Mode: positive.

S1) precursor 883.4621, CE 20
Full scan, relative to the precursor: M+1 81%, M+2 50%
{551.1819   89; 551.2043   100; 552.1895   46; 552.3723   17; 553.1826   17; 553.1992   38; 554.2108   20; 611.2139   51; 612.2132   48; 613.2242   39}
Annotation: No confident match or formula. Elutes at 4.9 min.

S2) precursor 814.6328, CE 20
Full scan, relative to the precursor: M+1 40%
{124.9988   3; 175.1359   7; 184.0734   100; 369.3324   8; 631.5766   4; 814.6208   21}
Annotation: Lipid: PC 38:2 (C46H88NO8P, [M+H]+). Elutes at 5.2 min.
Peak assignments: m/z 184.0734 C5H15NO4P+

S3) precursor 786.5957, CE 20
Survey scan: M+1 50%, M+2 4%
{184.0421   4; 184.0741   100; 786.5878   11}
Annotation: Lipid: PC 36:2 (C44H84NO8P, [M+H]+). Elutes at 4.8 min.
Peak assignments: m/z 184.0741 C5H15NO4P+

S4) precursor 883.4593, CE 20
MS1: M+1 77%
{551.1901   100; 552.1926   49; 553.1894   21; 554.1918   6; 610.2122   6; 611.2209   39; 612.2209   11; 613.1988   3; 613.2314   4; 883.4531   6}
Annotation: Unassigned. Elutes at 4.8 min.

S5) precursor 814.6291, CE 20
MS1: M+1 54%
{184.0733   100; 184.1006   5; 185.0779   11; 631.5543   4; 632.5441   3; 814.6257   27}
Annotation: Fragments are those of a phosphatidylcholine. Mass fits PC 38:2, C46H88NO8P, as [M+H]+. Sum composition; the individual chains are not resolved. Elutes at 5.1 min.
Peak assignments: m/z 184.0733 C5H15NO4P+; m/z 814.6257 C46H89NO8P+ (precursor)

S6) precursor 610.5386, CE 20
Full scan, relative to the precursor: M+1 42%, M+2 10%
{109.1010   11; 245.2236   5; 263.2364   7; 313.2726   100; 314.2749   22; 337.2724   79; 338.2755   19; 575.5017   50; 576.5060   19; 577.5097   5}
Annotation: [M+NH4]+ of DG 16:0_18:2, C37H68O5 (rule-based lipid annotation). Elutes at 5.2 min.
Peak assignments: m/z 109.1010 C8H13+; m/z 263.2364 C18H31O+; m/z 313.2726 C19H37O3+; m/z 337.2724 C21H37O3+; m/z 575.5017 C37H67O4+ (H2O + NH3 lost)

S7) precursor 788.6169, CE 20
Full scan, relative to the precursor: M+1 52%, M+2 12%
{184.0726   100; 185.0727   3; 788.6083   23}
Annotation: phosphatidylcholine; PC 36:1; C44H86NO8P; [M+H]+. Elutes at 5.0 min.
Peak assignments: m/z 184.0726 C5H15NO4P+; m/z 788.6083 C44H87NO8P+ (precursor)

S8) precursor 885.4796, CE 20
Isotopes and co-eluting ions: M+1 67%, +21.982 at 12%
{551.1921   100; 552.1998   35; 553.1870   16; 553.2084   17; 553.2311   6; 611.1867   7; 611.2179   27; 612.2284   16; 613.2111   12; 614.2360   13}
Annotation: Unknown. Elutes at 5.2 min.

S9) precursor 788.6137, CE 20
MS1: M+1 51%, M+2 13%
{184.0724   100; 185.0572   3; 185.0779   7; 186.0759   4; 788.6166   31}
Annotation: phosphatidylcholine; PC 36:1; C44H86NO8P; [M+H]+. Elutes at 5.0 min.
Peak assignments: m/z 184.0724 C5H15NO4P+; m/z 788.6166 C44H87NO8P+ (precursor)

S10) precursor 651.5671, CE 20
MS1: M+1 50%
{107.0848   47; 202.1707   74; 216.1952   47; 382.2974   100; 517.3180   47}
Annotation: The ion is C39H75N2O5+. This ion alone may not settle the call. Confidence 0.92. Elutes at 5.2 min.
Peak assignments: m/z 107.0848 C8H11+; m/z 202.1707 C15H22+•; m/z 216.1952 C12H26NO2+; m/z 382.2974 C22H40NO4+

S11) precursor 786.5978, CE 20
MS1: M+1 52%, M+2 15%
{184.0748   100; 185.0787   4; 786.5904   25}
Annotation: The ion is C44H85NO8P+. Likely class: Glycerophospholipids. Confidence 1.00. Elutes at 4.8 min.
Peak assignments: m/z 184.0748 C12H10NO+

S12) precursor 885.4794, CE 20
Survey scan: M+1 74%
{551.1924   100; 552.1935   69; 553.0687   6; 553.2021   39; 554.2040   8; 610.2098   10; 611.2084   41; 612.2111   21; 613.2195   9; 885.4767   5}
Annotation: Unknown. Elutes at 5.1 min.

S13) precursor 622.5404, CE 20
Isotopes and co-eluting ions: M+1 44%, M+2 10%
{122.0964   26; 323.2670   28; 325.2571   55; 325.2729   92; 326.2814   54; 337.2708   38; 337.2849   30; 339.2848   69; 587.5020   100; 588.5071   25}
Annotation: The ion is C38H72NO5+. Confidence 0.95. Elutes at 5.1 min.
Peak assignments: m/z 325.2729 C20H37O3+; m/z 587.5020 C38H67O4+ (H2O + NH3 lost)

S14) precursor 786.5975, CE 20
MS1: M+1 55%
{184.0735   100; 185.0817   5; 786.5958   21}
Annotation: The ion is C44H85NO8P+. Likely class: Glycerophospholipids. Confidence 1.00. Elutes at 4.8 min.
Peak assignments: m/z 184.0735 C5H15NO4P+; m/z 185.0817 C9H13O4+; m/z 786.5958 C44H85NO8P+ (precursor)

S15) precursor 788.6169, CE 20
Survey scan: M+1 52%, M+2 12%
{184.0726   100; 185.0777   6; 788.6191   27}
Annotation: Fragments are those of a phosphatidylcholine. Mass fits PC 36:1, C44H86NO8P, as [M+H]+. Elutes at 5.0 min.
Peak assignments: m/z 184.0726 C5H15NO4P+; m/z 788.6191 C44H87NO8P+ (precursor)

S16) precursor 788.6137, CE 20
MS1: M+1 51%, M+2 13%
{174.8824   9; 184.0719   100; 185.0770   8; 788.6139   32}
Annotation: phosphatidylcholine; PC 36:1; C44H86NO8P; [M+H]+. Elutes at 5.1 min.
Peak assignments: m/z 184.0719 C9H12O4+•; m/z 788.6139 C44H87NO8P+ (precursor)

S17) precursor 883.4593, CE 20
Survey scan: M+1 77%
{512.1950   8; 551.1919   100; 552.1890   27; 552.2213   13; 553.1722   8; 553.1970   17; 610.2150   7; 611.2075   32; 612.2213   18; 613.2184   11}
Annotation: Unknown. Elutes at 4.9 min.

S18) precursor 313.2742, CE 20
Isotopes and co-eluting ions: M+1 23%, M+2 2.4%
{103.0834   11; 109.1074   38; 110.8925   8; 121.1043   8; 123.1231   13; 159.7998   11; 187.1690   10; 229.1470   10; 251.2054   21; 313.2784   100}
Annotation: No annotation. Elutes at 5.2 min.

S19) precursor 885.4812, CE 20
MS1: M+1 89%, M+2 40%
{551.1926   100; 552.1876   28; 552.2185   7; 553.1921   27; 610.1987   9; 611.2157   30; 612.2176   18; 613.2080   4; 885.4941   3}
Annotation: No annotation. Elutes at 5.1 min.

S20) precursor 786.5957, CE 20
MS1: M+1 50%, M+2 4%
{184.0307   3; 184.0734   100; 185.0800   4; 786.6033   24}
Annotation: [M+H]+ of PC 36:2, C44H84NO8P (rule-based lipid annotation). Elutes at 4.9 min.
Peak assignments: m/z 184.0734 C5H15NO4P+; m/z 185.0800 C9H13O4+; m/z 786.6033 C44H85NO8P+ (precursor)

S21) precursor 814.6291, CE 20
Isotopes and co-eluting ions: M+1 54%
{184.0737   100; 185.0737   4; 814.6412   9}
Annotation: Lipid: PC 38:2 (C46H88NO8P, [M+H]+). Elutes at 5.2 min.
Peak assignments: m/z 184.0737 C5H15NO4P+; m/z 814.6412 C46H89NO8P+ (precursor)

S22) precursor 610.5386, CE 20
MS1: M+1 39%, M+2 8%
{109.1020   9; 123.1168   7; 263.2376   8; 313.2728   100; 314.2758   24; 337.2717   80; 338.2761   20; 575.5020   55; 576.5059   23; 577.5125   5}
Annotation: Fragments are those of a diacylglycerol. Mass fits DG 16:0_18:2, C37H68O5, as [M+NH4]+. Elutes at 5.3 min.
Peak assignments: m/z 109.1020 C8H13+; m/z 123.1168 C9H15+; m/z 263.2376 C18H31O+; m/z 313.2728 C19H37O3+; m/z 337.2717 C21H37O3+; m/z 575.5020 C37H67O4+ (H2O + NH3 lost)

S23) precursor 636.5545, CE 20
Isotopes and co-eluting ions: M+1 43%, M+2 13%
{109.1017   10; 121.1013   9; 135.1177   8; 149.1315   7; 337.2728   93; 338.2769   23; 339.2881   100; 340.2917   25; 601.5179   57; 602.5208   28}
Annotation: Head-group and chain ions give diacylglycerol: DG 18:1_18:2, C39H70O5, [M+NH4]+. Chain lengths come from the fragments; sn-positions and double-bond positions are open. Elutes at 5.3 min.
Peak assignments: m/z 109.1017 C8H13+; m/z 121.1013 C9H13+; m/z 135.1177 C10H15+; m/z 149.1315 C11H17+; m/z 337.2728 C21H37O3+; m/z 339.2881 C21H39O3+; m/z 601.5179 C39H69O4+ (H2O + NH3 lost)

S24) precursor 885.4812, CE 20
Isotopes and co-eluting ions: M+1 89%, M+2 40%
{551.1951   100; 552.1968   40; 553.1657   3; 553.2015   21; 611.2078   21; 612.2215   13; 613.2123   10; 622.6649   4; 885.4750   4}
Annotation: Not annotated. Elutes at 5.1 min.

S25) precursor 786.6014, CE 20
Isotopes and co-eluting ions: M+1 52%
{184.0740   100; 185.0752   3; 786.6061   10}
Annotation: The ion is C44H85NO8P+. Confidence 0.96. Elutes at 4.9 min.
Peak assignments: m/z 184.0740 C5H15NO4P+; m/z 786.6061 C44H85NO8P+ (precursor)

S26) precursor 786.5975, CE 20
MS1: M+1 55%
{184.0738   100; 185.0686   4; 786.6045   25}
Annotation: [M+H]+ of PC 36:2, C44H84NO8P (rule-based lipid annotation). Elutes at 4.8 min.
Peak assignments: m/z 184.0738 C5H15NO4P+; m/z 786.6045 C44H85NO8P+ (precursor)

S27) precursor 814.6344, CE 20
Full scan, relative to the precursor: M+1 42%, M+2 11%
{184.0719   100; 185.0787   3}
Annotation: Fragments are those of a phosphatidylcholine. Mass fits PC 38:2, C46H88NO8P, as [M+H]+. Elutes at 5.1 min.
Peak assignments: m/z 184.0719 C5H15NO4P+

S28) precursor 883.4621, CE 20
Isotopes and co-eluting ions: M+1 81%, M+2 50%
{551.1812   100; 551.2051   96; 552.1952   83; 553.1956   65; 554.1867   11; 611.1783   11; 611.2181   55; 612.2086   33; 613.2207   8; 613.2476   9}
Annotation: No annotation. Elutes at 4.9 min.

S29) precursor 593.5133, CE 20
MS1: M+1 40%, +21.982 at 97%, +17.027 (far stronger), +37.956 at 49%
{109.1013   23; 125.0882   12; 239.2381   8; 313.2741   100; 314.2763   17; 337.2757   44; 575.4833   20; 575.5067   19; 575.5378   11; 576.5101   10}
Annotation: Likely formula C37H68O5 ([M+H]+, ion C37H69O5+). Confidence 0.95. Elutes at 5.2 min.
Peak assignments: m/z 109.1013 C8H13+; m/z 239.2381 C16H31O+; m/z 313.2741 C19H37O3+; m/z 337.2757 C21H37O3+; m/z 575.5067 C37H67O4+ (H2O lost)

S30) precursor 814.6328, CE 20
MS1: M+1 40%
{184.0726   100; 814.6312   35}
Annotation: Fragments are those of a phosphatidylcholine. Mass fits PC 38:2, C46H88NO8P, as [M+H]+. Elutes at 5.2 min.
Peak assignments: m/z 184.0726 C5H15NO4P+; m/z 814.6312 C46H89NO8P+ (precursor)

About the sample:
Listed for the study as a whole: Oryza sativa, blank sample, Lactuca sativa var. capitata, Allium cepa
Mass spectrometer: Waters Xevo G2 Q-Tof
This injection: tissue: seed; organism: Cucurbita maxima
Study: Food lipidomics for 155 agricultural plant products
